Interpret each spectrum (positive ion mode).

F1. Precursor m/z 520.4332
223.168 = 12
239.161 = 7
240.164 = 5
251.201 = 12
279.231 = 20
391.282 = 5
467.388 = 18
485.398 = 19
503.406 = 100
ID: Formula C32H54O4 ([M+NH4]+), rings plus double bonds: 6. No structure assigned. It comes off at 2.8 min.
Fragment ions: m/z 503.406 C32H55O4+ (NH3 lost); m/z 485.398 C32H53O3+ (H2O + NH3 lost); m/z 467.388 C32H51O2+ (2 H2O + NH3 lost); m/z 279.231 C18H31O2+; m/z 251.201 C16H27O2+; m/z 223.168 C14H23O2+

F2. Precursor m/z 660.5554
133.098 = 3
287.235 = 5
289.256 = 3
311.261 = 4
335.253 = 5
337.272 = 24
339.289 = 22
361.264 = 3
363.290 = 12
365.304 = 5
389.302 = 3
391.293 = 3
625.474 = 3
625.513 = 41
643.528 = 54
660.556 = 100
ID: DG 38:5, C41H70O5, [M+NH4]+; diacylglycerol by its class-specific fragments. It comes off at 7.5 min.
Fragment ions: m/z 660.556 C41H74NO5+ (precursor); m/z 643.528 C41H71O5+ (NH3 lost); m/z 365.304 C23H41O3+; m/z 363.290 C23H39O3+; m/z 339.289 C21H39O3+; m/z 337.272 C21H37O3+

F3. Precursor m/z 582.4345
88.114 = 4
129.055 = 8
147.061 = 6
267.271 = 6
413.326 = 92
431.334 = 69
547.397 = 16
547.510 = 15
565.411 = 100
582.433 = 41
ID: Best ion formula, uncertain: C33H60NO7+. It comes off at 4.9 min.
Fragment ions: m/z 582.433 C33H60NO7+ (precursor); m/z 565.411 C33H57O7+ (NH3 lost); m/z 547.397 C33H55O6+ (H2O + NH3 lost); m/z 431.334 C24H47O6+; m/z 413.326 C24H45O5+; m/z 129.055 C6H9O3+

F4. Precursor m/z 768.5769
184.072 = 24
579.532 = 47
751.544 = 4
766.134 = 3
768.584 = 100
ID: Level 4: C40H83NO10P+. It comes off at 6.5 min.
Fragment ions: m/z 751.544 C40H80O10P+ (NH3 lost); m/z 579.532 C37H71O4+; m/z 184.072 C5H15NO4P+

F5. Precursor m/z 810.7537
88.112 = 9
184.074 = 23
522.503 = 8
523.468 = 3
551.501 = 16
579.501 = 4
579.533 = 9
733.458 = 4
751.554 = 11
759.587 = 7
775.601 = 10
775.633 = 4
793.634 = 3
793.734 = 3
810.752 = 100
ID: Level 4: C50H100NO6+. It comes off at 9.8 min.
Fragment ions: m/z 810.752 C50H100NO6+ (precursor); m/z 579.533 C37H71O4+; m/z 551.501 C35H67O4+; m/z 88.112 C5H14N+

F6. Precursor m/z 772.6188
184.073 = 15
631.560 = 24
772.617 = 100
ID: [M+H]+ of PC O-36:2, C44H86NO7P (rule-based lipid annotation). It comes off at 7.5 min.
Fragment ions: m/z 772.617 C44H87NO7P+ (precursor); m/z 184.073 C5H15NO4P+

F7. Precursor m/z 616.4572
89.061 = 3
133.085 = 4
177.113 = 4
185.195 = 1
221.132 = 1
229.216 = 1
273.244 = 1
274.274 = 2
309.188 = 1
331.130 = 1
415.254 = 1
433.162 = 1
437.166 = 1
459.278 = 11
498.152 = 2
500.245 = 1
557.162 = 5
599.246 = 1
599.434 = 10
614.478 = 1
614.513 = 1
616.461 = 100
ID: C30H66NO11+; most likely C30H62O11 as [M+NH4]+. No structure assigned. Class: Organooxygen compounds. It comes off at 1.0 min.
Fragment ions: m/z 616.461 C30H66NO11+ (precursor); m/z 599.434 C30H63O11+ (NH3 lost); m/z 459.278 C20H43O11+; m/z 415.254 C18H39O10+; m/z 274.274 C16H36NO2+; m/z 273.244 C16H33O3+; m/z 229.216 C14H29O2+; m/z 221.132 C17H17+; m/z 177.113 C8H17O4+; m/z 133.085 C6H13O3+
Chance of each structure for C30H62O11 [M+NH4]+: CCCCCCCCCCOCCOCCOCCOCCOCCOCCOCCOCCOCCOCCO (0.50); CCCCCCC(CCC)OCCOCCOCCOCCOCCOCCOCCOCCOCCOCCO (0.06); CCCCCCCCCCC(O)COCCOCCOCCOCCOCCOCCOCCOCCOCCO (0.05); other (0.39)

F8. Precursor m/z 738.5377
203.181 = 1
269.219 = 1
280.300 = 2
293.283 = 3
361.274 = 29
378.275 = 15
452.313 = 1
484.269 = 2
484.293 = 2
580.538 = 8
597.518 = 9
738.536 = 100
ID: Formula only (level 4): C42H76NO7P, [M+H]+. It comes off at 7.0 min.
Fragment ions: m/z 738.536 C42H77NO7P+ (precursor); m/z 452.313 C22H47NO6P+; m/z 378.275 C19H41NO4P+; m/z 361.274 C23H37O3+; m/z 293.283 C20H37O+; m/z 280.300 C19H38N+

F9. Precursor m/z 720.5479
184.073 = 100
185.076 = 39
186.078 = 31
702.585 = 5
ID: [M+H]+ of PC 31:0, C39H78NO8P (rule-based lipid annotation). It comes off at 6.1 min.
Fragment ions: m/z 184.073 C5H15NO4P+

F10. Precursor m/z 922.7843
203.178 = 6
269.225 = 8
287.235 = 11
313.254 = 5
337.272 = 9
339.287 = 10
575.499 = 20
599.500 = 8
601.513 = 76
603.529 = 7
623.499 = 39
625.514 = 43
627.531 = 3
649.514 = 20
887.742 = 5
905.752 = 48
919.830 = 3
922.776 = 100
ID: The ion is best explained as C59H104NO6+. It comes off at 10.2 min.
Fragment ions: m/z 922.776 C59H104NO6+ (precursor); m/z 599.500 C39H67O4+; m/z 339.287 C21H39O3+; m/z 337.272 C21H37O3+; m/z 313.254 C22H33O+; m/z 287.235 C20H31O+; m/z 269.225 C20H29+; m/z 203.178 C15H23+

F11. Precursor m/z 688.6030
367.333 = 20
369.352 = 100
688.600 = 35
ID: Lipid: CE 20:5 (C47H74O2, [M+NH4]+). It comes off at 10.4 min.
Fragment ions: m/z 688.600 C47H78NO2+ (precursor); m/z 369.352 C27H45+

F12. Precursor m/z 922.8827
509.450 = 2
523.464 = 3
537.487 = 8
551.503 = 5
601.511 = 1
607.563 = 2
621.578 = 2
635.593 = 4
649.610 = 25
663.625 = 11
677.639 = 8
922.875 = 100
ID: C58H116NO6+; most likely C58H112O6 as [M+NH4]+. No structure assigned. Class: Glycerolipids. It comes off at 11.4 min.
Fragment ions: m/z 922.875 C58H116NO6+ (precursor); m/z 663.625 C43H83O4+; m/z 649.610 C42H81O4+; m/z 607.563 C39H75O4+; m/z 551.503 C35H67O4+; m/z 537.487 C34H65O4+

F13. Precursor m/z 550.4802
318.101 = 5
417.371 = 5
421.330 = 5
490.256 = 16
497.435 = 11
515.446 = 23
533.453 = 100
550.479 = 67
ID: C34H64NO4+; most likely C34H60O4 as [M+NH4]+. No structure assigned. Class: Fatty Acyls. It comes off at 3.9 min.
Fragment ions: m/z 550.479 C34H64NO4+ (precursor); m/z 533.453 C34H61O4+ (NH3 lost); m/z 515.446 C34H59O3+ (H2O + NH3 lost); m/z 497.435 C34H57O2+ (2 H2O + NH3 lost); m/z 421.330 C26H45O4+; m/z 417.371 C28H49O2+

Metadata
Species: Homo sapiens
Study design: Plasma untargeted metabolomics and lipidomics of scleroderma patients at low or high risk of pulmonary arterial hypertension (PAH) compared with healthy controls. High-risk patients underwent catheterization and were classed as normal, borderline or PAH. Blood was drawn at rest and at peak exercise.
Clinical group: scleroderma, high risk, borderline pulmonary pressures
Treatment: rest
Method: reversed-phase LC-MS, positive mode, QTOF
Material: plasma
Data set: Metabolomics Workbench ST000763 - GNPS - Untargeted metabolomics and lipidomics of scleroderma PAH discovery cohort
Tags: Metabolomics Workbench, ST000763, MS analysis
